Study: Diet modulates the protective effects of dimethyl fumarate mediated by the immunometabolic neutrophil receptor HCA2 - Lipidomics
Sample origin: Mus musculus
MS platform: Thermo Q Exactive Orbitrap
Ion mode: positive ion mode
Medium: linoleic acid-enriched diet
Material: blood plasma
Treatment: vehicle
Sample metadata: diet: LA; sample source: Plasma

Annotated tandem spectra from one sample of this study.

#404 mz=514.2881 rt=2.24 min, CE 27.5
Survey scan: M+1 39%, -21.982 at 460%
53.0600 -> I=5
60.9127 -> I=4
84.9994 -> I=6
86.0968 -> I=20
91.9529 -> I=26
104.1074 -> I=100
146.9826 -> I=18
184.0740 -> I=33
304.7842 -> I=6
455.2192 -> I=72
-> Lipid LPC 16:2 (C24H46NO7P, [M+Na]+); chains and positions are not fixed. Confidence 0.95.
Peak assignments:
  455.2192 = C21H37NaO7P+
  146.9826 = C2H5NaO4P+
  104.1074 = C5H14NO+
  86.0968 = C5H12N+

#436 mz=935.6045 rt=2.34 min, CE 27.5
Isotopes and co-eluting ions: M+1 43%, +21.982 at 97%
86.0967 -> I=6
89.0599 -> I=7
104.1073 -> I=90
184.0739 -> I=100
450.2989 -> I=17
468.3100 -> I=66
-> Composition C44H93N2O14P2+; not identified further. Class: Glycerophospholipids. Confidence 0.98.
Peak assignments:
  184.0739 = C5H15NO4P+
  104.1073 = C5H14NO+
  89.0599 = C4H9O2+
  86.0967 = C5H12N+

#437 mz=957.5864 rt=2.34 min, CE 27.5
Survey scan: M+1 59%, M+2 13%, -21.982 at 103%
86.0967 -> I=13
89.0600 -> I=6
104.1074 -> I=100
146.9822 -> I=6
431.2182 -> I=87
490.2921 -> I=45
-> Composition C44H92N2NaO14P2+; not identified further. Class: Glycerophospholipids. Confidence 0.98.
Peak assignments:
  104.1074 = C5H14NO+
  89.0600 = C4H9O2+
  86.0967 = C5H12N+

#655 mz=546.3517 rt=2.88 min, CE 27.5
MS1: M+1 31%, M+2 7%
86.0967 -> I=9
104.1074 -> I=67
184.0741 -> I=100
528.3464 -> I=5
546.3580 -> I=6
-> Composition C28H53NO7P+; not identified further. Class: Glycerophospholipids. Confidence 1.00.
Peak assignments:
  546.3580 = C28H53NO7P+ precursor
  528.3464 = C28H51NO6P+
  184.0741 = C5H15NO4P+
  104.1074 = C5H14NO+
  86.0967 = C5H12N+

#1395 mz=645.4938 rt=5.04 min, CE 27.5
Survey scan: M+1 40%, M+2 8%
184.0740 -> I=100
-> Lipid SM 30:2;O2 (C35H69N2O6P, [M+H]+); chains and positions are not fixed. Confidence 0.93.
Peak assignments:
  184.0740 = C5H15NO4P+

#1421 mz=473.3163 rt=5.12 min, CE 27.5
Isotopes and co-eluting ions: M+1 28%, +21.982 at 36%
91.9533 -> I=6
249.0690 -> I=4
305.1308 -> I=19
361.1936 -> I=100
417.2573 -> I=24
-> Ion C29H46O3P+, likely [M+H]+ of C29H45O3P; structure open. Class: Benzene and substituted derivatives. Confidence 0.91.
Peak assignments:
  417.2573 = C25H38O3P+
  361.1936 = C21H30O3P+
  305.1308 = C17H22O3P+
Ranked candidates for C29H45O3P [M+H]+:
  CC(C)(C)c1ccc(OP(C)(=O)Oc2ccc(C(C)(C)C)cc2C(C)(C)C)c(C(C)(C)C)c1, p=0.25
  bis(2,4-ditert-butylphenyl) methyl phosphite, COP(Oc1ccc(C(C)(C)C)cc1C(C)(C)C)Oc1ccc(C(C)(C)C)cc1C(C)(C)C, p=0.14
  Cc1cc(C(C)(C)C)c(OP(O)Oc2ccc(C(C)(C)C)cc2C(C)(C)C)c(C(C)(C)C)c1, p=0.11
  none of these, p=0.50

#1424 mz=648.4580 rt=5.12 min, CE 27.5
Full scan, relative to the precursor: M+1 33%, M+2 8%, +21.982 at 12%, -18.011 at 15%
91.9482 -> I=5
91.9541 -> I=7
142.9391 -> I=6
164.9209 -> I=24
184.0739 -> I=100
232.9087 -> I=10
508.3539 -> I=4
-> PC 26:1, C34H66NO8P, [M+H]+; phosphatidylcholine by its class-specific fragments. Sum composition; the individual chains are not resolved.
Peak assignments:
  184.0739 = C5H15NO4P+

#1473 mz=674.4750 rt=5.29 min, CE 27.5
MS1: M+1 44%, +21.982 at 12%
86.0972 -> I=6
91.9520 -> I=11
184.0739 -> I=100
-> [M+H]+ of PC 28:2, C36H68NO8P (rule-based lipid annotation).
Peak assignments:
  184.0739 = C5H15NO4P+
  86.0972 = C5H12N+

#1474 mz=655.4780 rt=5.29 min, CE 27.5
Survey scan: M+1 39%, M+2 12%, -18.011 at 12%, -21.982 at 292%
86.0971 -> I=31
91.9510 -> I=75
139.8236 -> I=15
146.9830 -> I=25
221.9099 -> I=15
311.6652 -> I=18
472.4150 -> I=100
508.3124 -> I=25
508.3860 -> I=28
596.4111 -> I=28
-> Lipid SM 29:1;O2 (C34H69N2O6P, [M+Na]+); chains and positions are not fixed. Confidence 0.96.
Peak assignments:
  596.4111 = C31H60NNaO6P+
  146.9830 = C2H5NaO4P+
  86.0971 = C5H12N+

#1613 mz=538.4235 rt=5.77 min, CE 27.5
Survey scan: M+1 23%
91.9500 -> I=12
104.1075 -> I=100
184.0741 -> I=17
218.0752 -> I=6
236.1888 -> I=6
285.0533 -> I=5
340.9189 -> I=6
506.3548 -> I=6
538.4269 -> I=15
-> Ion C28H61NO6P+, likely [M+H]+ of C28H60NO6P; structure open. Class: Glycerophospholipids. Confidence 0.95.
Peak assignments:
  538.4269 = C28H61NO6P+ precursor
  184.0741 = C5H15NO4P+
  104.1075 = C5H14NO+
Ranked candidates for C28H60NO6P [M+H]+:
  CC(C)CCCC(C)CCCC(C)CCCC(C)CCC(OP(=O)([O-])OCC[N+](C)(C)C)C(O)CO, p=0.12
  CCCCCCCCCCCCCCCCCCOCC(COP(=O)([O-])OCC[N+](C)(C)C)OCC, p=0.05
  none of these, p=0.83

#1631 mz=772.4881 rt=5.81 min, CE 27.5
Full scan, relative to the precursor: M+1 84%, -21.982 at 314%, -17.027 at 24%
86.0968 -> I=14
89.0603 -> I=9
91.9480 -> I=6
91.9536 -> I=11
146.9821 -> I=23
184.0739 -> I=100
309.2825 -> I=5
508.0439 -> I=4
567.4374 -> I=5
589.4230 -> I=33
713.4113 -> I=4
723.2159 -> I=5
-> Composition C42H72NNaO8P+; not identified further. Class: Glycerophospholipids. Another ion of the same compound would help confirm this. Confidence 0.97.
Peak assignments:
  713.4113 = C39H63NaO8P+
  309.2825 = C20H37O2+
  146.9821 = C2H5NaO4P+
  86.0968 = C5H12N+

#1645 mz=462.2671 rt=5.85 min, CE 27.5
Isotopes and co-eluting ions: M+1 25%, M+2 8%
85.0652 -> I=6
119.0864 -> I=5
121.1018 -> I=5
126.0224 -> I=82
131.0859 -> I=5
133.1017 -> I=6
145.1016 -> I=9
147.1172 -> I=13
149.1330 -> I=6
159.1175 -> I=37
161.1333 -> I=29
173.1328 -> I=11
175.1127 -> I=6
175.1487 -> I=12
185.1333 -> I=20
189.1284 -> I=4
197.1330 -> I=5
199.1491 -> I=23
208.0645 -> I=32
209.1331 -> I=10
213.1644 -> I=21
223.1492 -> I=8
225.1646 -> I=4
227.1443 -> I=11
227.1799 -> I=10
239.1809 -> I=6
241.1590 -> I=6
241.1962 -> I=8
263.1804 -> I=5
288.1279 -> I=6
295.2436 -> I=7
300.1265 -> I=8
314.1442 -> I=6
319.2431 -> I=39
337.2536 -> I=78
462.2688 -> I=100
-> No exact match. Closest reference: Taurodeoxycholic acid, CC(CCC(=O)NCCS(=O)(=O)O)C1CCC2C3CCC4CC(O)CCC4(C)C3CC(O)C12C ([M+H-2H2O]+ 464.2829), shifted by -2.0157 (-H2). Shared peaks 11, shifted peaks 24. Ion formula C26H40NO4S+. The formula is firmer than the structure.
Peak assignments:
  462.2688 = C26H40NO4S+ precursor
  337.2536 = C24H33O+
  319.2431 = C24H31+
  288.1279 = C13H22NO4S+
  241.1962 = C18H25+
  241.1590 = C17H21O+
  239.1809 = C18H23+
  227.1799 = C17H23+
  227.1443 = C16H19O+
  225.1646 = C17H21+
  223.1492 = C17H19+
  213.1644 = C16H21+
  209.1331 = C16H17+
  208.0645 = C7H14NO4S+
  199.1491 = C15H19+
  197.1330 = C15H17+
  185.1333 = C14H17+
  175.1487 = C13H19+
  175.1127 = C12H15O+
  173.1328 = C13H17+
  161.1333 = C12H17+
  159.1175 = C12H15+
  149.1330 = C11H17+
  147.1172 = C11H15+
  145.1016 = C11H13+
  133.1017 = C10H13+
  131.0859 = C10H11+
  126.0224 = C2H8NO3S+
  121.1018 = C9H13+
  119.0864 = C9H11+

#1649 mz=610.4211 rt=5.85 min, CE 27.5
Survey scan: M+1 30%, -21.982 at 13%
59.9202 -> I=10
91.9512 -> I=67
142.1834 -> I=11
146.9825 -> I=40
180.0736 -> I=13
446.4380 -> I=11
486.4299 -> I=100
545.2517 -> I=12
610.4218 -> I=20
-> Composition C32H62NNaO6P+; not identified further. Another ion of the same compound would help confirm this. Confidence 0.91.
Peak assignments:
  610.4218 = C32H62NNaO6P+ precursor
  486.4299 = C30H57NNaO2+
  146.9825 = C2H5NaO4P+

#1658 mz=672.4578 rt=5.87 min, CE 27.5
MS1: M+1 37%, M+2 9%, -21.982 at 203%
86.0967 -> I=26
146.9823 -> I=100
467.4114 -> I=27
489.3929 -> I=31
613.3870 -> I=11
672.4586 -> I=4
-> Composition C34H68NNaO8P+; not identified further. Class: Glycerophospholipids. Confidence 0.93.
Peak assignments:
  672.4586 = C34H68NNaO8P+ precursor
  613.3870 = C31H59NaO8P+
  146.9823 = C2H5NaO4P+
  86.0967 = C5H12N+

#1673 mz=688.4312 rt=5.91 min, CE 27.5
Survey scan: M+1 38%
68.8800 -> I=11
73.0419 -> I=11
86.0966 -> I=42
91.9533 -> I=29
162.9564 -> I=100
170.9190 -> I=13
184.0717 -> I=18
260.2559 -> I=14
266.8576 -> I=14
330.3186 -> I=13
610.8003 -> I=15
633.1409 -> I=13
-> Composition C34H68KNO8P+; not identified further. Class: Glycerophospholipids. Another ion of the same compound would help confirm this. Confidence 0.94.
Peak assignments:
  330.3186 = C23H40N+
  162.9564 = C2H5KO4P+
  86.0966 = C5H12N+

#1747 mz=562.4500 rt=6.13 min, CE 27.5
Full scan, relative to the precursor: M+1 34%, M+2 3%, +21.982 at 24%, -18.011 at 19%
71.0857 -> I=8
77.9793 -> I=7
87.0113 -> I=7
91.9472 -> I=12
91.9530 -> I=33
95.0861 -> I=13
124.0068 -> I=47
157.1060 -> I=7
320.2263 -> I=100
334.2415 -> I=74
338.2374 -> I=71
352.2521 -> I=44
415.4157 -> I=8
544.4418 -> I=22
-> Ion C31H64NO5S+, likely [M+H]+ of C31H63NO5S; structure open. Class: Fatty Acyls. Confidence 0.96.
Peak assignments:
  544.4418 = C31H62NO4S+
  415.4157 = C26H55O3+
  352.2521 = C17H38NO4S+
  338.2374 = C16H36NO4S+
  334.2415 = C17H36NO3S+
  320.2263 = C16H34NO3S+
  157.1060 = C9H17S+
  124.0068 = C2H6NO3S+
  95.0861 = C7H11+
  71.0857 = C5H11+
Ranked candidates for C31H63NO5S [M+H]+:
  3-hydroxy-2-(tetradecanoylamino)heptadecane-1-sulfonic acid, CCCCCCCCCCCCCCC(O)C(CS(=O)(=O)O)NC(=O)CCCCCCCCCCCCC, p=0.25
  3-hydroxy-2-(pentadecanoylamino)hexadecane-1-sulfonic acid, CCCCCCCCCCCCCCC(=O)NC(CS(=O)(=O)O)C(O)CCCCCCCCCCCCC, p=0.16
  none of these, p=0.59

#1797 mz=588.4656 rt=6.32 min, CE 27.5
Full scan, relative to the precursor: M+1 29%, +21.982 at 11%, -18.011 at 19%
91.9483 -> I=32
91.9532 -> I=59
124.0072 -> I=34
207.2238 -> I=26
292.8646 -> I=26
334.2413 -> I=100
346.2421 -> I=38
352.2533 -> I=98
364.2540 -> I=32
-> Composition C33H66NO5S+; not identified further. Confidence 0.95.
Peak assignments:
  364.2540 = C18H38NO4S+
  352.2533 = C17H38NO4S+
  346.2421 = C18H36NO3S+
  334.2413 = C17H36NO3S+
  124.0072 = C2H6NO3S+

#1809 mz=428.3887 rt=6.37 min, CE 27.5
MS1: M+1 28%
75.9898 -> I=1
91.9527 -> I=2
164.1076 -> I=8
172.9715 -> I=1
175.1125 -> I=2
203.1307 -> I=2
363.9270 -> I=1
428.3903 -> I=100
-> Composition C29H50NO+; not identified further. Another ion of the same compound would help confirm this. Confidence 0.96.
Peak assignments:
  428.3903 = C29H50NO+ precursor
  175.1125 = C12H15O+
  164.1076 = C10H14NO+
